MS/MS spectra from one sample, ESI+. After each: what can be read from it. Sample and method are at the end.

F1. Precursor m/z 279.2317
279.2299 24 = C18H31O2+ (precursor) / 147.0917 33 / 135.1163 16 = C10H15+ / 133.1009 12 = C10H13+ / 123.1167 20 = C9H15+ / 121.1010 19 = C9H13+ / 113.0966 26 = C7H13O+ / 109.1014 37 = C8H13+ / 107.0855 20 = C8H11+ / 95.0858 72 = C7H11+ / 93.0700 25 = C7H9+ / 91.0546 10 = C7H7+ / 85.1014 28 = C6H13+ / 81.0704 100 = C6H9+ / 69.0702 21 = C5H9+ / 67.0548 60 = C5H7+ / 57.0705 43 = C4H9+ / 55.0548 10 = C4H7+
-> Composition C18H31O2+; not identified further. Class: Fatty Acyls. Confidence 1.00. Observed at 264 s.

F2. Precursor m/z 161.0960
161.0959 100 = C11H13O+ (precursor) / 146.0723 9 = C10H10O+• / 143.0853 2 = C11H11+ loss of H2O / 137.9867 2 / 133.1012 16 = C10H13+ loss of CO / 133.0647 27 = C9H9O+ loss of C2H4 / 121.0647 3 = C8H9O+ loss of C3H4 / 119.0857 20 = C9H11+ loss of C2H2O / 105.0701 19 = C8H9+ loss of C3H4O / 91.0546 5 = C7H7+ loss of C4H6O / 88.0218 3 / 81.0703 2 = C6H9+ loss of C5H4O / 67.0550 1 = C5H7+ loss of C6H6O / 51.9333 1
-> Composition C11H13O+; not identified further. Confidence 1.00. Observed at 265 s.

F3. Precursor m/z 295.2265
283.0302 58 / 282.0518 15 / 279.2330 10 / 266.9987 20 / 213.1592 21 / 196.1329 8 / 135.1167 9 = C10H15+ / 133.0648 100 = C9H9O+ / 112.0757 15 / 109.1011 9 = C8H13+ / 105.0697 9 = C8H9+ / 95.0857 18 = C7H11+ / 91.0578 12 / 81.0701 14 = C6H9+ / 73.0472 11 / 69.0703 11 = C5H9+ / 67.0547 16 = C5H7+ / 57.0705 26 = C4H9+
-> Composition C18H31O3+; not identified further. Class: Fatty Acyls. Confidence 0.95. Observed at 265 s.

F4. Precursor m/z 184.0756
184.0755 100 = C12H10NO+ (precursor) / 169.0522 6 = C11H7NO+• / 167.0723 1 / 166.0647 3 = C12H8N+ loss of H2O / 157.0639 1 / 156.0807 43 = C11H10N+ loss of CO / 129.0699 26 = C10H9+ loss of C2HNO / 128.0620 3 / 116.0705 2 / 115.0542 2 = C9H7+ loss of C3H3NO / 104.0496 2 = C7H6N+ loss of C5H4O
-> Composition C12H10NO+; not identified further. Confidence 1.00. Observed at 266 s.

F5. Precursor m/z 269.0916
255.0760 54 = C14H11N2O3+ loss of CH2 / 227.0812 100 = C13H11N2O2+ loss of C2H2O / 218.9714 3 / 181.0756 8 = C12H9N2+ loss of C3H4O3
-> Likely formula C15H12N2O3 ([M+H]+, ion C15H13N2O3+). Class: Harmala alkaloids. Confidence 1.00. Observed at 267 s.
Candidates for C15H12N2O3 [M+H]+, with the chance of each: COC(=O)c1cc2c([nH]c3ccccc32)c(C(C)=O)n1 (0.25); COC(=O)c1cc2c([nH]c3ccccc32)c(C=CO)n1 (in silico) (0.05); COC(=O)c1nc(C=O)c2[nH]c3ccccc3c2c1C (0.05); none of these (0.65)

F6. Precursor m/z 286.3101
286.3099 100 = C18H40NO+ (precursor) / 242.0565 2 / 230.0884 3 / 226.2525 5 = C15H32N+ loss of C3H8O / 183.0286 3 / 178.9301 2 / 167.0336 3 / 162.8026 2 / 120.8544 2 / 90.0917 15 = C4H12NO+ / 90.0052 2 / 83.9138 2 / 72.0813 10 = C4H10N+ / 71.0861 2 = C5H11+ / 60.0783 2 / 57.0704 3 = C4H9+ / 57.0526 2
-> Likely formula C18H39NO ([M+H]+, ion C18H40NO+). Confidence 0.92. Observed at 267 s.

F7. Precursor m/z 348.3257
348.3256 100 = C23H42NO+ (precursor) / 256.2628 5 = C16H34NO+ loss of C7H8 / 240.2683 7 = C16H34N+ / 91.0546 73 = C7H7+ / 72.0813 13 = C4H10N+ / 58.0658 70 = C3H8N+
-> Likely formula C23H42NO ([M]+, ion C23H42NO+). Confidence 0.93. Observed at 269 s.
Candidates for C23H42NO [M]+, with the chance of each: CCCCCCCCCCCCC(O)C[N+](C)(C)Cc1ccccc1 (in silico) (0.14); CCCCCCCCCCCC(O)CC[N+](C)(C)Cc1ccccc1 (in silico) (0.07); none of these (0.79)

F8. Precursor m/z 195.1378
195.1373 26 = C12H19O2+ (precursor) / 172.0366 24 / 167.1429 51 = C11H19O+ loss of CO / 151.1482 14 = C11H19+ loss of CO2 / 149.1324 61 = C11H17+ loss of CH2O2 / 139.0753 32 = C8H11O2+ loss of C4H8 / 125.0960 32 = C8H13O+ loss of C4H6O / 123.1170 10 = C9H15+ loss of C3H4O2 / 121.1011 10 = C9H13+ loss of C3H6O2 / 111.0806 50 = C7H11O+ loss of C5H8O / 109.1014 100 = C8H13+ loss of C4H6O2 / 107.0856 20 = C8H11+ loss of C4H8O2 / 95.0859 36 = C7H11+ / 93.0702 19 = C7H9+ / 83.0860 11 = C6H11+ / 67.0548 13 = C5H7+ / 59.0497 12 = C3H7O+ / 57.0705 95 = C4H9+
-> Composition C12H19O2+; not identified further. Confidence 1.00. Observed at 269 s.

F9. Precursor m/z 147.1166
147.1166 85 = C11H15+ (precursor) / 145.1010 7 / 119.0856 85 = C9H11+ loss of C2H4 / 117.0700 3 / 105.0701 100 = C8H9+ loss of C3H6 / 91.0544 15 = C7H7+ loss of C4H8 / 69.0704 4 / 55.0549 13 = C4H7+ loss of C7H8
-> Composition C11H15+; not identified further. Confidence 1.00. Observed at 271 s.

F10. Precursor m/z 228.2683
228.2682 100 = C15H34N+ (precursor) / 85.1016 6 = C6H13+ / 71.0861 11 = C5H11+ / 57.0705 18 = C4H9+
-> Composition C15H34N+; not identified further. Confidence 1.00. Observed at 271 s.

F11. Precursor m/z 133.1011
133.1011 100 = C10H13+ (precursor) / 131.0855 11 / 118.0778 5 / 117.0700 4 = C9H9+ loss of CH4 / 115.0543 4 / 105.0701 80 = C8H9+ loss of C2H4 / 93.0702 4 = C7H9+ loss of C3H4 / 91.0546 21 = C7H7+ loss of C3H6 / 88.0220 8 / 79.0547 4 = C6H7+ loss of C4H6 / 55.0549 4 = C4H7+ loss of C6H6
-> Composition C10H13+; not identified further. Confidence 1.00. Observed at 272 s.

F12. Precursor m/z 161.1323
161.1322 94 = C12H17+ (precursor) / 133.1011 100 = C10H13+ loss of C2H4 / 133.0648 7 / 121.1012 14 = C9H13+ loss of C3H4 / 119.0856 82 = C9H11+ loss of C3H6 / 105.0701 94 = C8H9+ loss of C4H8 / 91.0546 11 = C7H7+ loss of C5H10 / 81.0702 3 / 69.0703 3
-> Composition C12H17+; not identified further. Confidence 1.00. Observed at 272 s.

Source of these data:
Organism: Streptomyces sp.
Mass spectrometer: Q Exactive HF
Study design: Non-targeted metabolomics of extracts from Streptomyces isolates, intended for natural product discovery in a teaching class. Extracts of several isolates are compared with a media blank and a QC mix.
Project: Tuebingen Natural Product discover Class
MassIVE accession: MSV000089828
